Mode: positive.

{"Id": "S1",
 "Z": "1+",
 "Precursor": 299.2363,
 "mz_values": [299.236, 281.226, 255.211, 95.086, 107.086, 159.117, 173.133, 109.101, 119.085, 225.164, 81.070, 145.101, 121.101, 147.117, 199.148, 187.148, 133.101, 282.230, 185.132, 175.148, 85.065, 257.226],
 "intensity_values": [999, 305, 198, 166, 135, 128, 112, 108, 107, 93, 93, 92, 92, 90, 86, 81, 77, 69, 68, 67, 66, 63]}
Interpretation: Ion formula C21H31O+; adduct and structure open. Likely class: Steroids and steroid derivatives. RT 292 s.
Assigned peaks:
  m/z 81.070 C6H9+
  m/z 85.065 C5H9O+
  m/z 95.086 C7H11+
  m/z 107.086 C8H11+ (loss of C13H20O)
  m/z 109.101 C8H13+ (loss of C13H18O)
  m/z 119.085 C9H11+ (loss of C12H20O)
  m/z 121.101 C9H13+ (loss of C12H18O)
  m/z 133.101 C10H13+ (loss of C11H18O)
  m/z 145.101 C11H13+ (loss of C10H18O)
  m/z 147.117 C11H15+ (loss of C10H16O)
  m/z 159.117 C12H15+ (loss of C9H16O)
  m/z 173.133 C13H17+ (loss of C8H14O)
  m/z 175.148 C13H19+ (loss of C8H12O)
  m/z 185.132 C14H17+ (loss of C7H14O)
  m/z 187.148 C14H19+ (loss of C7H12O)
  m/z 199.148 C15H19+ (loss of C6H12O)
  m/z 225.164 C17H21+ (loss of C4H10O)
  m/z 255.211 C19H27+ (loss of C2H4O)
  m/z 257.226 C19H29+ (loss of C2H2O)
  m/z 281.226 C21H29+ (loss of H2O)
  m/z 299.236 C21H31O+ (precursor)

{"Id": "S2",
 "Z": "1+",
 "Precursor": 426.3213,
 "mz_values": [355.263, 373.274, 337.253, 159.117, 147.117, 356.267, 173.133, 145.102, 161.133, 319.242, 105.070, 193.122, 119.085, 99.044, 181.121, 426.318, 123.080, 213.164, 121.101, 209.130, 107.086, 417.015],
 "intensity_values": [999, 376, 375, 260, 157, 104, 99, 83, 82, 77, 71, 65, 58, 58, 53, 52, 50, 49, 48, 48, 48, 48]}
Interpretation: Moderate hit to cholic acid, CC(CCC(=O)O)C1CCC2C3C(O)CC4CC(O)CCC4(C)C3CC(O)C12C; C24H40O5 as [M+NH4]+. The formula is firmer than the structure. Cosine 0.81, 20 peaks. RT 272 s.
Assigned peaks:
  m/z 99.044 C5H7O2+
  m/z 105.070 C8H9+
  m/z 107.086 C8H11+
  m/z 119.085 C9H11+
  m/z 121.101 C9H13+
  m/z 145.102 C11H13+
  m/z 147.117 C11H15+
  m/z 159.117 C12H15+
  m/z 161.133 C12H17+
  m/z 173.133 C13H17+
  m/z 213.164 C16H21+
  m/z 337.253 C24H33O+ (loss of H11NO4)
  m/z 355.263 C24H35O2+ (loss of H9NO3)
  m/z 373.274 C24H37O3+ (loss of 2 H2O + NH3)
  m/z 426.318 C24H44NO5+ (precursor)

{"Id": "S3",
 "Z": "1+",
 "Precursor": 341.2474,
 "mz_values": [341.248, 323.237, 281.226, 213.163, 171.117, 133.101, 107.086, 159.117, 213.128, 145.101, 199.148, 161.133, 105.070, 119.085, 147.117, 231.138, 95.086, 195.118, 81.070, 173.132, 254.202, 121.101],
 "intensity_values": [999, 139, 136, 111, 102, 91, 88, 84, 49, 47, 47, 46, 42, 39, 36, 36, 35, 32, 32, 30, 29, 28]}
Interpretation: Ion formula C23H33O2+; adduct and structure open. Likely class: Steroids and steroid derivatives. RT 274 s.
Assigned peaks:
  m/z 81.070 C6H9+
  m/z 95.086 C7H11+
  m/z 105.070 C8H9+
  m/z 107.086 C8H11+
  m/z 119.085 C9H11+
  m/z 121.101 C9H13+
  m/z 133.101 C10H13+
  m/z 145.101 C11H13+ (loss of C12H20O2)
  m/z 147.117 C11H15+ (loss of C12H18O2)
  m/z 159.117 C12H15+ (loss of C11H18O2)
  m/z 161.133 C12H17+ (loss of C11H16O2)
  m/z 171.117 C13H15+ (loss of C10H18O2)
  m/z 173.132 C13H17+ (loss of C10H16O2)
  m/z 199.148 C15H19+ (loss of C8H14O2)
  m/z 213.128 C15H17O+ (loss of C8H16O)
  m/z 213.163 C16H21+ (loss of C7H12O2)
  m/z 231.138 C15H19O2+ (loss of C8H14)
  m/z 281.226 C21H29+ (loss of C2H4O2)
  m/z 323.237 C23H31O+ (loss of H2O)
  m/z 341.248 C23H33O2+ (precursor)

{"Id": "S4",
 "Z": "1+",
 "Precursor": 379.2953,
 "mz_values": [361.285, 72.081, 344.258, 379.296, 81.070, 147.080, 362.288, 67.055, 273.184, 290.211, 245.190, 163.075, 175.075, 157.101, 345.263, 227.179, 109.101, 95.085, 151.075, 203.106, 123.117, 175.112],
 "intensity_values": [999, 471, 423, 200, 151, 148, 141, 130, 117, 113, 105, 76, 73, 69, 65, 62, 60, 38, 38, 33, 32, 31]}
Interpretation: Likely formula C22H38N2O3 ([M+H]+, ion C22H39N2O3+). RT 277 s.
Assigned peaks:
  m/z 67.055 C5H7+
  m/z 72.081 C4H10N+
  m/z 81.070 C6H9+
  m/z 109.101 C8H13+
  m/z 147.080 C10H11O+
  m/z 157.101 C12H13+
  m/z 163.075 C10H11O2+
  m/z 175.075 C11H11O2+
  m/z 245.190 C17H25O+ (loss of C5H14N2O2)
  m/z 290.211 C18H28NO2+ (loss of C4H11NO)
  m/z 344.258 C22H34NO2+ (loss of H2O + NH3)
  m/z 361.285 C22H37N2O2+ (loss of H2O)
  m/z 379.296 C22H39N2O3+ (precursor)

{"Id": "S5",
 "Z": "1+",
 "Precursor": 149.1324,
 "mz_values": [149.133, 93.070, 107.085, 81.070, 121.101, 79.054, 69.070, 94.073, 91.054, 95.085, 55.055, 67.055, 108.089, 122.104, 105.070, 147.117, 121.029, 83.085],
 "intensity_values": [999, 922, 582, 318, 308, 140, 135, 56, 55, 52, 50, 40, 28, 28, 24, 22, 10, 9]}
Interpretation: Ion formula C11H17+; adduct and structure open. RT 293 s.
Assigned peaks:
  m/z 55.055 C4H7+ (loss of C7H10)
  m/z 67.055 C5H7+ (loss of C6H10)
  m/z 69.070 C5H9+ (loss of C6H8)
  m/z 79.054 C6H7+ (loss of C5H10)
  m/z 81.070 C6H9+ (loss of C5H8)
  m/z 91.054 C7H7+ (loss of C4H10)
  m/z 93.070 C7H9+ (loss of C4H8)
  m/z 95.085 C7H11+ (loss of C4H6)
  m/z 107.085 C8H11+ (loss of C3H6)
  m/z 121.101 C9H13+ (loss of C2H4)
  m/z 149.133 C11H17+ (precursor)

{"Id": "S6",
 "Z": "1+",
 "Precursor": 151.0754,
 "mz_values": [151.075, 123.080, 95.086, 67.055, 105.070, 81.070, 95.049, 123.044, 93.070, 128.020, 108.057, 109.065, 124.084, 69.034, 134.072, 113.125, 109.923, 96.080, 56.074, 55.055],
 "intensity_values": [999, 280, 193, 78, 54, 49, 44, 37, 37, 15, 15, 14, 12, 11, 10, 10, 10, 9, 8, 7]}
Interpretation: Likely formula C9H10O2 ([M+H]+, ion C9H11O2+). RT 257 s.
Assigned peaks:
  m/z 67.055 C5H7+ (loss of C4H4O2)
  m/z 81.070 C6H9+ (loss of C3H2O2)
  m/z 93.070 C7H9+ (loss of C2H2O2)
  m/z 95.049 C6H7O+ (loss of C3H4O)
  m/z 95.086 C7H11+ (loss of C2O2)
  m/z 105.070 C8H9+ (loss of CH2O2)
  m/z 109.065 C7H9O+ (loss of C2H2O)
  m/z 123.044 C7H7O2+ (loss of C2H4)
  m/z 123.080 C8H11O+ (loss of CO)
  m/z 151.075 C9H11O2+ (precursor)
Chance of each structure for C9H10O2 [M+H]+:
  2-Ethyl-4-(2-furanyl)-2-propenal, CCC(C=O)=Cc1ccco1: 0.12
  2-methyl-3-(3-methylfuran-2-yl)prop-2-enal, CC(C=O)=Cc1occc1C: 0.06
  something else: 0.82

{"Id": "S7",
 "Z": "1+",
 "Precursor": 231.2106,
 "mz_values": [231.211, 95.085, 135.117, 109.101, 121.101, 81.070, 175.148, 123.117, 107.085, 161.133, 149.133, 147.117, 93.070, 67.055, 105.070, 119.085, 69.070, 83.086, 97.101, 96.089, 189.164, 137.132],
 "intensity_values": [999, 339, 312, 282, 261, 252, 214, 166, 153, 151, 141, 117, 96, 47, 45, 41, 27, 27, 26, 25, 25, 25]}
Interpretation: Ion formula C17H27+; adduct and structure open. RT 294 s.
Assigned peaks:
  m/z 67.055 C5H7+ (loss of C12H20)
  m/z 69.070 C5H9+ (loss of C12H18)
  m/z 81.070 C6H9+ (loss of C11H18)
  m/z 83.086 C6H11+ (loss of C11H16)
  m/z 93.070 C7H9+ (loss of C10H18)
  m/z 95.085 C7H11+ (loss of C10H16)
  m/z 97.101 C7H13+ (loss of C10H14)
  m/z 105.070 C8H9+ (loss of C9H18)
  m/z 107.085 C8H11+ (loss of C9H16)
  m/z 109.101 C8H13+ (loss of C9H14)
  m/z 119.085 C9H11+ (loss of C8H16)
  m/z 121.101 C9H13+ (loss of C8H14)
  m/z 123.117 C9H15+ (loss of C8H12)
  m/z 135.117 C10H15+ (loss of C7H12)
  m/z 137.132 C10H17+ (loss of C7H10)
  m/z 147.117 C11H15+ (loss of C6H12)
  m/z 149.133 C11H17+ (loss of C6H10)
  m/z 161.133 C12H17+ (loss of C5H10)
  m/z 175.148 C13H19+ (loss of C4H8)
  m/z 189.164 C14H21+ (loss of C3H6)
  m/z 231.211 C17H27+ (precursor)

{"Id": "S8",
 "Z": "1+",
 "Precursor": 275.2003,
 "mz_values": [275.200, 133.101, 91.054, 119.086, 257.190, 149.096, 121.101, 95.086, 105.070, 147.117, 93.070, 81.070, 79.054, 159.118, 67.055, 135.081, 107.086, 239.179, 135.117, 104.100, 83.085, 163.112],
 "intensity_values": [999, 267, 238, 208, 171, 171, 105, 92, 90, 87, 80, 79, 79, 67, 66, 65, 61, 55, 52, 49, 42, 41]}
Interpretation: Ion formula C18H27O2+; adduct and structure open. Likely class: Fatty Acyls. RT 257 s.
Assigned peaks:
  m/z 67.055 C5H7+
  m/z 79.054 C6H7+ (loss of C12H20O2)
  m/z 81.070 C6H9+ (loss of C12H18O2)
  m/z 83.085 C6H11+ (loss of C12H16O2)
  m/z 91.054 C7H7+ (loss of C11H20O2)
  m/z 93.070 C7H9+ (loss of C11H18O2)
  m/z 95.086 C7H11+ (loss of C11H16O2)
  m/z 105.070 C8H9+ (loss of C10H18O2)
  m/z 107.086 C8H11+ (loss of C10H16O2)
  m/z 119.086 C9H11+ (loss of C9H16O2)
  m/z 121.101 C9H13+ (loss of C9H14O2)
  m/z 133.101 C10H13+ (loss of C8H14O2)
  m/z 135.081 C9H11O+ (loss of C9H16O)
  m/z 135.117 C10H15+ (loss of C8H12O2)
  m/z 147.117 C11H15+ (loss of C7H12O2)
  m/z 149.096 C10H13O+ (loss of C8H14O)
  m/z 159.118 C12H15+ (loss of C6H12O2)
  m/z 163.112 C11H15O+ (loss of C7H12O)
  m/z 239.179 C18H23+ (loss of 2 H2O)
  m/z 257.190 C18H25O+ (loss of H2O)
  m/z 275.200 C18H27O2+ (precursor)

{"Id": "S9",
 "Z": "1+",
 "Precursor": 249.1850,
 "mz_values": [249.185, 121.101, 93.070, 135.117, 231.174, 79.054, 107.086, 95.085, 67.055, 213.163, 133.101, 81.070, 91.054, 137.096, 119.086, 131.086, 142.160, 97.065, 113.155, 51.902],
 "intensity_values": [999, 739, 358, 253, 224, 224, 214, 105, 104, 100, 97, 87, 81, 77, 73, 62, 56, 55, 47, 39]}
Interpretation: Ion formula C16H25O2+; adduct and structure open. RT 267 s.
Assigned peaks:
  m/z 67.055 C5H7+ (loss of C11H18O2)
  m/z 79.054 C6H7+ (loss of C10H18O2)
  m/z 81.070 C6H9+ (loss of C10H16O2)
  m/z 91.054 C7H7+ (loss of C9H18O2)
  m/z 93.070 C7H9+ (loss of C9H16O2)
  m/z 95.085 C7H11+ (loss of C9H14O2)
  m/z 97.065 C6H9O+ (loss of C10H16O)
  m/z 107.086 C8H11+ (loss of C8H14O2)
  m/z 119.086 C9H11+ (loss of C7H14O2)
  m/z 121.101 C9H13+ (loss of C7H12O2)
  m/z 131.086 C10H11+ (loss of C6H14O2)
  m/z 133.101 C10H13+ (loss of C6H12O2)
  m/z 135.117 C10H15+ (loss of C6H10O2)
  m/z 137.096 C9H13O+ (loss of C7H12O)
  m/z 213.163 C16H21+ (loss of 2 H2O)
  m/z 231.174 C16H23O+ (loss of H2O)
  m/z 249.185 C16H25O2+ (precursor)

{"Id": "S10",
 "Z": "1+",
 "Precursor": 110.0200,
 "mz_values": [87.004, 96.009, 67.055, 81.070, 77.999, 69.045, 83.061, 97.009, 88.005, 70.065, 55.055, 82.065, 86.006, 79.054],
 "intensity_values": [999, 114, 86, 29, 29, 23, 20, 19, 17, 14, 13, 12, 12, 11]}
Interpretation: Unknown. RT 277 s.

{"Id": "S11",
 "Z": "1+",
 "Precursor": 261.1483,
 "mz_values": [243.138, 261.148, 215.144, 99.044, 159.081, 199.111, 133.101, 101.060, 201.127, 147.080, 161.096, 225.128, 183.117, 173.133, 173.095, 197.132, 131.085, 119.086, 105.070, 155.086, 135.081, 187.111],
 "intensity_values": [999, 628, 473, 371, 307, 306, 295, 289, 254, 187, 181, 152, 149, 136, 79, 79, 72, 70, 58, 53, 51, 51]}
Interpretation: Ion formula C16H21O3+; adduct and structure open. RT 256 s.
Assigned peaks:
  m/z 99.044 C5H7O2+ (loss of C11H14O)
  m/z 101.060 C5H9O2+ (loss of C11H12O)
  m/z 105.070 C8H9+ (loss of C8H12O3)
  m/z 119.086 C9H11+ (loss of C7H10O3)
  m/z 131.085 C10H11+ (loss of C6H10O3)
  m/z 133.101 C10H13+ (loss of C6H8O3)
  m/z 135.081 C9H11O+ (loss of C7H10O2)
  m/z 147.080 C10H11O+ (loss of C6H10O2)
  m/z 155.086 C12H11+ (loss of C4H10O3)
  m/z 159.081 C11H11O+ (loss of C5H10O2)
  m/z 161.096 C11H13O+ (loss of C5H8O2)
  m/z 173.095 C12H13O+ (loss of C4H8O2)
  m/z 173.133 C13H17+ (loss of C3H4O3)
  m/z 183.117 C14H15+ (loss of C2H6O3)
  m/z 187.111 C13H15O+ (loss of C3H6O2)
  m/z 197.132 C15H17+ (loss of CH2O2 + H2O)
  m/z 199.111 C14H15O+ (loss of C2H6O2)
  m/z 201.127 C14H17O+ (loss of C2H4O2)
  m/z 215.144 C15H19O+ (loss of CH2O2)
  m/z 225.128 C16H17O+ (loss of 2 H2O)
  m/z 243.138 C16H19O2+ (loss of H2O)
  m/z 261.148 C16H21O3+ (precursor)

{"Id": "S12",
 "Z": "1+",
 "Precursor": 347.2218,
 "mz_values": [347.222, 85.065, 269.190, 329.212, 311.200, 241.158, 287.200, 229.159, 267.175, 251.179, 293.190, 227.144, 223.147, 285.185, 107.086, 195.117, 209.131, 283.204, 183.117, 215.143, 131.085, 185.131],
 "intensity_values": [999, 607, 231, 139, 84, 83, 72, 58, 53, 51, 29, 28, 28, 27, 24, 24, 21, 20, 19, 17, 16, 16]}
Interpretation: Ion formula C21H31O4+; adduct and structure open. Likely class: Steroids and steroid derivatives. RT 262 s.
Assigned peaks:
  m/z 85.065 C5H9O+
  m/z 107.086 C8H11+
  m/z 227.144 C16H19O+ (loss of C5H12O3)
  m/z 229.159 C16H21O+ (loss of C5H10O3)
  m/z 241.158 C17H21O+ (loss of C4H10O3)
  m/z 251.179 C19H23+ (loss of C2H8O4)
  m/z 267.175 C19H23O+ (loss of C2H8O3)
  m/z 269.190 C19H25O+ (loss of C2H6O3)
  m/z 285.185 C19H25O2+ (loss of C2H6O2)
  m/z 287.200 C19H27O2+ (loss of C2H4O2)
  m/z 293.190 C21H25O+ (loss of 3 H2O)
  m/z 311.200 C21H27O2+ (loss of 2 H2O)
  m/z 329.212 C21H29O3+ (loss of H2O)
  m/z 347.222 C21H31O4+ (precursor)

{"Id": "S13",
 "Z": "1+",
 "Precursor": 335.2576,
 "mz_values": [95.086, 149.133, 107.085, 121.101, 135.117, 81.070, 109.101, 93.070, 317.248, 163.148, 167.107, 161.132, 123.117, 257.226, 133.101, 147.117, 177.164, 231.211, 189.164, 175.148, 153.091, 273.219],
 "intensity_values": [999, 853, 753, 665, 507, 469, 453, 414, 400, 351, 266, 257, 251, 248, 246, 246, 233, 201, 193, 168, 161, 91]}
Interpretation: Ion formula C21H35O3+; adduct and structure open. RT 292 s.
Assigned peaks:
  m/z 81.070 C6H9+
  m/z 93.070 C7H9+
  m/z 95.086 C7H11+
  m/z 107.085 C8H11+
  m/z 109.101 C8H13+
  m/z 121.101 C9H13+
  m/z 123.117 C9H15+
  m/z 133.101 C10H13+
  m/z 135.117 C10H15+
  m/z 147.117 C11H15+ (loss of C10H20O3)
  m/z 149.133 C11H17+ (loss of C10H18O3)
  m/z 153.091 C9H13O2+ (loss of C12H22O)
  m/z 161.132 C12H17+ (loss of C9H18O3)
  m/z 163.148 C12H19+ (loss of C9H16O3)
  m/z 167.107 C10H15O2+ (loss of C11H20O)
  m/z 175.148 C13H19+ (loss of C8H16O3)
  m/z 177.164 C13H21+ (loss of C8H14O3)
  m/z 189.164 C14H21+ (loss of C7H14O3)
  m/z 231.211 C17H27+ (loss of C4H8O3)
  m/z 257.226 C19H29+ (loss of C2H6O3)
  m/z 317.248 C21H33O2+ (loss of H2O)

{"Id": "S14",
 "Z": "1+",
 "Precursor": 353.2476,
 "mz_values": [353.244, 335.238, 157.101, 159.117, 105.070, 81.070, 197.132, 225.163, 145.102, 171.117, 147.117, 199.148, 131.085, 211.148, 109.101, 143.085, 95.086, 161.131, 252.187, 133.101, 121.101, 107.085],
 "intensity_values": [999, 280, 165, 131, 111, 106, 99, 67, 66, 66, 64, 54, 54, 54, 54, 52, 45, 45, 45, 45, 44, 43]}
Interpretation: Not annotated. RT 288 s.

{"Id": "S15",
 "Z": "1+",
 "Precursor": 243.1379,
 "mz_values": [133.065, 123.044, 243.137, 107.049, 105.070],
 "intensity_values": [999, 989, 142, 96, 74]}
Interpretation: Ion formula C16H19O2+; adduct and structure open. RT 258 s.
Assigned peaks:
  m/z 105.070 C8H9+ (loss of C8H10O2)
  m/z 107.049 C7H7O+ (loss of C9H12O)
  m/z 123.044 C7H7O2+ (loss of C9H12)
  m/z 133.065 C9H9O+ (loss of C7H10O)
  m/z 243.137 C16H19O2+ (precursor)

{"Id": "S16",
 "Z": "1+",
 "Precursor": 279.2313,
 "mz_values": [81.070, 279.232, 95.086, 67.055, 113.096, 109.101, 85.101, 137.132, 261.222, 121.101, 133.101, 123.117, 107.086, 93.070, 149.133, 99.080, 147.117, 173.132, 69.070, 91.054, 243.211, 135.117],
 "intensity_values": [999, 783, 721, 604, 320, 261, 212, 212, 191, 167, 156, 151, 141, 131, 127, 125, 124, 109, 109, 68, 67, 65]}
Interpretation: Ion formula C18H31O2+; adduct and structure open. Likely class: Fatty Acyls. RT 275 s.
Assigned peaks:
  m/z 67.055 C5H7+
  m/z 69.070 C5H9+
  m/z 81.070 C6H9+ (loss of C12H22O2)
  m/z 85.101 C6H13+ (loss of C12H18O2)
  m/z 91.054 C7H7+ (loss of C11H24O2)
  m/z 93.070 C7H9+ (loss of C11H22O2)
  m/z 95.086 C7H11+ (loss of C11H20O2)
  m/z 99.080 C6H11O+ (loss of C12H20O)
  m/z 107.086 C8H11+ (loss of C10H20O2)
  m/z 109.101 C8H13+ (loss of C10H18O2)
  m/z 113.096 C7H13O+ (loss of C11H18O)
  m/z 121.101 C9H13+ (loss of C9H18O2)
  m/z 123.117 C9H15+ (loss of C9H16O2)
  m/z 133.101 C10H13+ (loss of C8H18O2)
  m/z 135.117 C10H15+ (loss of C8H16O2)
  m/z 137.132 C10H17+ (loss of C8H14O2)
  m/z 147.117 C11H15+ (loss of C7H16O2)
  m/z 149.133 C11H17+ (loss of C7H14O2)
  m/z 243.211 C18H27+ (loss of 2 H2O)
  m/z 261.222 C18H29O+ (loss of H2O)
  m/z 279.232 C18H31O2+ (precursor)

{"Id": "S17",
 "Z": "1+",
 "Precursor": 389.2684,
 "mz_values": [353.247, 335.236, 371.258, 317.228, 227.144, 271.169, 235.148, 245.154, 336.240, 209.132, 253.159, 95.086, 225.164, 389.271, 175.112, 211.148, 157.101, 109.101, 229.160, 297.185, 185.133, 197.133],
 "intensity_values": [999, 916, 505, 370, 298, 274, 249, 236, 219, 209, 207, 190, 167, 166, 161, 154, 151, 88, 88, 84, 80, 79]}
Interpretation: Ion formula C24H37O4+; adduct and structure open. Likely class: Steroids and steroid derivatives. RT 276 s.
Assigned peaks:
  m/z 95.086 C7H11+
  m/z 109.101 C8H13+
  m/z 157.101 C12H13+
  m/z 175.112 C12H15O+
  m/z 185.133 C14H17+
  m/z 197.133 C15H17+ (loss of C9H20O4)
  m/z 209.132 C16H17+ (loss of C8H20O4)
  m/z 211.148 C16H19+ (loss of C8H18O4)
  m/z 225.164 C17H21+ (loss of C7H16O4)
  m/z 227.144 C16H19O+ (loss of C8H18O3)
  m/z 229.160 C16H21O+ (loss of C8H16O3)
  m/z 245.154 C16H21O2+ (loss of C8H16O2)
  m/z 271.169 C18H23O2+ (loss of C6H14O2)
  m/z 335.236 C24H31O+ (loss of 3 H2O)
  m/z 353.247 C24H33O2+ (loss of 2 H2O)
  m/z 371.258 C24H35O3+ (loss of H2O)
  m/z 389.271 C24H37O4+ (precursor)

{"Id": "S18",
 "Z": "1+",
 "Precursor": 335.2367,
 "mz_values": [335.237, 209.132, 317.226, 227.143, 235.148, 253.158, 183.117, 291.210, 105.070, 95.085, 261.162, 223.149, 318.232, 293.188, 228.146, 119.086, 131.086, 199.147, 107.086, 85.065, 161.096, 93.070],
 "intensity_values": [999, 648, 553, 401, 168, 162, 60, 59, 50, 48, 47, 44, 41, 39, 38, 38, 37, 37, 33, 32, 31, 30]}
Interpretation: Ion formula probably C24H31O+. May be an in-source fragment. RT 277 s.
Assigned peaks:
  m/z 85.065 C5H9O+
  m/z 93.070 C7H9+
  m/z 95.085 C7H11+
  m/z 105.070 C8H9+
  m/z 107.086 C8H11+
  m/z 119.086 C9H11+
  m/z 131.086 C10H11+
  m/z 161.096 C11H13O+ (loss of C13H18)
  m/z 183.117 C14H15+ (loss of C10H16O)
  m/z 199.147 C15H19+ (loss of C9H12O)
  m/z 209.132 C16H17+ (loss of C8H14O)
  m/z 223.149 C17H19+ (loss of C7H12O)
  m/z 227.143 C16H19O+ (loss of C8H12)
  m/z 235.148 C18H19+ (loss of C6H12O)
  m/z 253.158 C18H21O+ (loss of C6H10)
  m/z 291.210 C22H27+ (loss of C2H4O)
  m/z 317.226 C24H29+ (loss of H2O)
  m/z 335.237 C24H31O+ (precursor)

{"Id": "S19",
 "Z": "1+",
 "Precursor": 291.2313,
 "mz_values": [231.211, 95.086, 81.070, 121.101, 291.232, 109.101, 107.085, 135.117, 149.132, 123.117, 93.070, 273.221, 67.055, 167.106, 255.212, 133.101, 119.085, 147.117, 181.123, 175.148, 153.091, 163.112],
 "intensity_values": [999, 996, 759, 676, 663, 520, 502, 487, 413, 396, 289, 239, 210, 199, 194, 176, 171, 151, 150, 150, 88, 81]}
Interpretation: Ion formula C19H31O2+; adduct and structure open. RT 293 s.
Assigned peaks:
  m/z 67.055 C5H7+
  m/z 81.070 C6H9+
  m/z 93.070 C7H9+ (loss of C12H22O2)
  m/z 95.086 C7H11+ (loss of C12H20O2)
  m/z 107.085 C8H11+ (loss of C11H20O2)
  m/z 109.101 C8H13+ (loss of C11H18O2)
  m/z 119.085 C9H11+ (loss of C10H20O2)
  m/z 121.101 C9H13+ (loss of C10H18O2)
  m/z 123.117 C9H15+ (loss of C10H16O2)
  m/z 133.101 C10H13+ (loss of C9H18O2)
  m/z 135.117 C10H15+ (loss of C9H16O2)
  m/z 147.117 C11H15+ (loss of C8H16O2)
  m/z 149.132 C11H17+ (loss of C8H14O2)
  m/z 153.091 C9H13O2+ (loss of C10H18)
  m/z 163.112 C11H15O+ (loss of C8H16O)
  m/z 167.106 C10H15O2+ (loss of C9H16)
  m/z 175.148 C13H19+ (loss of C6H12O2)
  m/z 181.123 C11H17O2+ (loss of C8H14)
  m/z 231.211 C17H27+ (loss of C2H4O2)
  m/z 273.221 C19H29O+ (loss of H2O)
  m/z 291.232 C19H31O2+ (precursor)
Chance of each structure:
  CC12CCC3C(CCC4CCCCC43C)C1CC(=O)OC2 as [M+H]+: 0.24
  CC1(O)CCC2C(CCC3CCCCC32C)C1CCC(=O)O as [M+H-H2O]+: 0.03
  something else: 0.73

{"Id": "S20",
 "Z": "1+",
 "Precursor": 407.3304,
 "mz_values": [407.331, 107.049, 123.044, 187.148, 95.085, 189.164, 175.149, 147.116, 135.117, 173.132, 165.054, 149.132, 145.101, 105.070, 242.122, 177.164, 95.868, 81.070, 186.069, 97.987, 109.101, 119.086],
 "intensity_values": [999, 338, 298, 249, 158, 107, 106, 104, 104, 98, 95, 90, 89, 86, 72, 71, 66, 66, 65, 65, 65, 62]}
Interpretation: Ion formula C29H43O+; adduct and structure open. RT 297 s.
Assigned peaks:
  m/z 81.070 C6H9+
  m/z 95.085 C7H11+
  m/z 105.070 C8H9+
  m/z 107.049 C7H7O+
  m/z 109.101 C8H13+
  m/z 119.086 C9H11+
  m/z 135.117 C10H15+
  m/z 145.101 C11H13+
  m/z 147.116 C11H15+
  m/z 149.132 C11H17+
  m/z 173.132 C13H17+
  m/z 175.149 C13H19+
  m/z 177.164 C13H21+
  m/z 187.148 C14H19+
  m/z 189.164 C14H21+
  m/z 407.331 C29H43O+ (precursor)

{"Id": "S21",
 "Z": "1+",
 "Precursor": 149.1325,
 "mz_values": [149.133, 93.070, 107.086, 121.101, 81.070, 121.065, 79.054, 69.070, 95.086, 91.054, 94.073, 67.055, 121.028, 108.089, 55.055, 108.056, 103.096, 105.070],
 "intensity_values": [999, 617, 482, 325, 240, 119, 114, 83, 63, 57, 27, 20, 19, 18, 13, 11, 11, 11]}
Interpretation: Ion formula C11H17+; adduct and structure open. RT 265 s.
Assigned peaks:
  m/z 69.070 C5H9+ (loss of C6H8)
  m/z 79.054 C6H7+ (loss of C5H10)
  m/z 81.070 C6H9+ (loss of C5H8)
  m/z 91.054 C7H7+ (loss of C4H10)
  m/z 93.070 C7H9+ (loss of C4H8)
  m/z 95.086 C7H11+ (loss of C4H6)
  m/z 107.086 C8H11+ (loss of C3H6)
  m/z 121.101 C9H13+ (loss of C2H4)
  m/z 149.133 C11H17+ (precursor)

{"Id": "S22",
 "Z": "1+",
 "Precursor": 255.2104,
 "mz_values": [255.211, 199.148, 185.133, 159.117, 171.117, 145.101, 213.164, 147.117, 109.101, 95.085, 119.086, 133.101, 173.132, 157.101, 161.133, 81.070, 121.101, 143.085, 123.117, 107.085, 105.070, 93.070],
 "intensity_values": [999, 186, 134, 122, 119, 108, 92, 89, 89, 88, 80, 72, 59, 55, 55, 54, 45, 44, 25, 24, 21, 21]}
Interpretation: Ion formula C19H27+; adduct and structure open. RT 303 s.
Assigned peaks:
  m/z 81.070 C6H9+ (loss of C13H18)
  m/z 93.070 C7H9+ (loss of C12H18)
  m/z 95.085 C7H11+ (loss of C12H16)
  m/z 105.070 C8H9+ (loss of C11H18)
  m/z 107.085 C8H11+ (loss of C11H16)
  m/z 109.101 C8H13+ (loss of C11H14)
  m/z 119.086 C9H11+ (loss of C10H16)
  m/z 121.101 C9H13+ (loss of C10H14)
  m/z 123.117 C9H15+ (loss of C10H12)
  m/z 133.101 C10H13+ (loss of C9H14)
  m/z 143.085 C11H11+ (loss of C8H16)
  m/z 145.101 C11H13+ (loss of C8H14)
  m/z 147.117 C11H15+ (loss of C8H12)
  m/z 157.101 C12H13+ (loss of C7H14)
  m/z 159.117 C12H15+ (loss of C7H12)
  m/z 161.133 C12H17+ (loss of C7H10)
  m/z 171.117 C13H15+ (loss of C6H12)
  m/z 173.132 C13H17+ (loss of C6H10)
  m/z 185.133 C14H17+ (loss of C5H10)
  m/z 199.148 C15H19+ (loss of C4H8)
  m/z 213.164 C16H21+ (loss of C3H6)
  m/z 255.211 C19H27+ (precursor)

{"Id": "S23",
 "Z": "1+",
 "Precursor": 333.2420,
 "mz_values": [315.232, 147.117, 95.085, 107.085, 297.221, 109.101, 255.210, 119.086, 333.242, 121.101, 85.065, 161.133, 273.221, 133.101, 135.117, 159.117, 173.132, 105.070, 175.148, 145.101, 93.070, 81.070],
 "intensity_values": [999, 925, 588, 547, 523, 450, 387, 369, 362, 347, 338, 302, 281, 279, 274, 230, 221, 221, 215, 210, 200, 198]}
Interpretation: Likely formula C21H32O3 ([M+H]+, ion C21H33O3+). RT 303 s.
Assigned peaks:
  m/z 81.070 C6H9+
  m/z 85.065 C5H9O+
  m/z 93.070 C7H9+
  m/z 95.085 C7H11+
  m/z 105.070 C8H9+
  m/z 107.085 C8H11+
  m/z 109.101 C8H13+
  m/z 119.086 C9H11+
  m/z 121.101 C9H13+
  m/z 133.101 C10H13+
  m/z 135.117 C10H15+ (loss of C11H18O3)
  m/z 145.101 C11H13+ (loss of C10H20O3)
  m/z 147.117 C11H15+ (loss of C10H18O3)
  m/z 159.117 C12H15+ (loss of C9H18O3)
  m/z 161.133 C12H17+ (loss of C9H16O3)
  m/z 173.132 C13H17+ (loss of C8H16O3)
  m/z 175.148 C13H19+ (loss of C8H14O3)
  m/z 255.210 C19H27+ (loss of C2H6O3)
  m/z 273.221 C19H29O+ (loss of C2H4O2)
  m/z 297.221 C21H29O+ (loss of 2 H2O)
  m/z 315.232 C21H31O2+ (loss of H2O)
  m/z 333.242 C21H33O3+ (precursor)
Chance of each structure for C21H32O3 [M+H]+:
  Alfaxalone, CC(=O)C1CCC2C3CCC4CC(O)CCC4(C)C3C(=O)CC12C: 0.24
  CC(=O)C1CCC2C3CCC4CCC(O)CC4(C)C3C(=O)CC12C: 0.06
  CC(=O)C1CCC2C3CCC4CCCC(O)C4(C)C3C(=O)CC12C: 0.05
  CC(=O)C1CCC2C3CCC4CC(O)C(=O)CC4(C)C3CCC12C: 0.05
  CC(=O)C1CCC2(C)C(CCC3C4CCC(=O)OC4(C)CCC32)C1 (in silico): 0.03
  something else: 0.57

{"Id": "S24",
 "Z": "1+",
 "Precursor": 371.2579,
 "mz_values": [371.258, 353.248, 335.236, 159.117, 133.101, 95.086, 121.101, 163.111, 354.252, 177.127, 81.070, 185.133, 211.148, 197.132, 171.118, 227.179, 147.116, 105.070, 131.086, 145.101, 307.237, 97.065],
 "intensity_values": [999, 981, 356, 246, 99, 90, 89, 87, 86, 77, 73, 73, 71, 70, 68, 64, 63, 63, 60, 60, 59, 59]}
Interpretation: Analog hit: 12-Ketolithocholic acid | CC(CCC(=O)O)C1CCC2C3CCC4CC(O)CCC4(C)C3CC(=O)C12C | [M+H-H2O]+ | delta -2.0157 | -H2. That gives C24H35O3+. The scaffold is a hypothesis. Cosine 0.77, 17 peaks. RT 289 s.
Assigned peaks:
  m/z 81.070 C6H9+
  m/z 95.086 C7H11+
  m/z 105.070 C8H9+
  m/z 121.101 C9H13+
  m/z 131.086 C10H11+
  m/z 133.101 C10H13+
  m/z 145.101 C11H13+
  m/z 147.116 C11H15+
  m/z 159.117 C12H15+
  m/z 171.118 C13H15+
  m/z 185.133 C14H17+ (loss of C10H18O3)
  m/z 197.132 C15H17+ (loss of C9H18O3)
  m/z 211.148 C16H19+ (loss of C8H16O3)
  m/z 227.179 C17H23+ (loss of C7H12O3)
  m/z 335.236 C24H31O+ (loss of 2 H2O)
  m/z 353.248 C24H33O2+ (loss of H2O)
  m/z 371.258 C24H35O3+ (precursor)

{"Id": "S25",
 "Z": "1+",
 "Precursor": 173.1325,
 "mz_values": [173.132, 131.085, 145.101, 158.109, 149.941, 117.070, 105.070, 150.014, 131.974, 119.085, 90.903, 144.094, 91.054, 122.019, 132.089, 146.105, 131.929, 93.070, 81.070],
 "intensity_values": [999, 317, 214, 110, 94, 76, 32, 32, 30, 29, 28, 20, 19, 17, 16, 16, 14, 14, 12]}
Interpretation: Ion formula C13H17+; adduct and structure open. RT 271 s.
Assigned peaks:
  m/z 91.054 C7H7+ (loss of C6H10)
  m/z 93.070 C7H9+ (loss of C6H8)
  m/z 105.070 C8H9+ (loss of C5H8)
  m/z 117.070 C9H9+ (loss of C4H8)
  m/z 119.085 C9H11+ (loss of C4H6)
  m/z 131.085 C10H11+ (loss of C3H6)
  m/z 145.101 C11H13+ (loss of C2H4)
  m/z 158.109 C12H14+•
  m/z 173.132 C13H17+ (precursor)

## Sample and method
Organism or sample type: Rattus
MS platform: Q Exactive
Preparation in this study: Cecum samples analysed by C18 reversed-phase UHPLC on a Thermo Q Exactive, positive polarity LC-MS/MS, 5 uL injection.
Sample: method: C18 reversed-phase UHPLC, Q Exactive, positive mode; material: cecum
Title: SEED - Rat Cecum
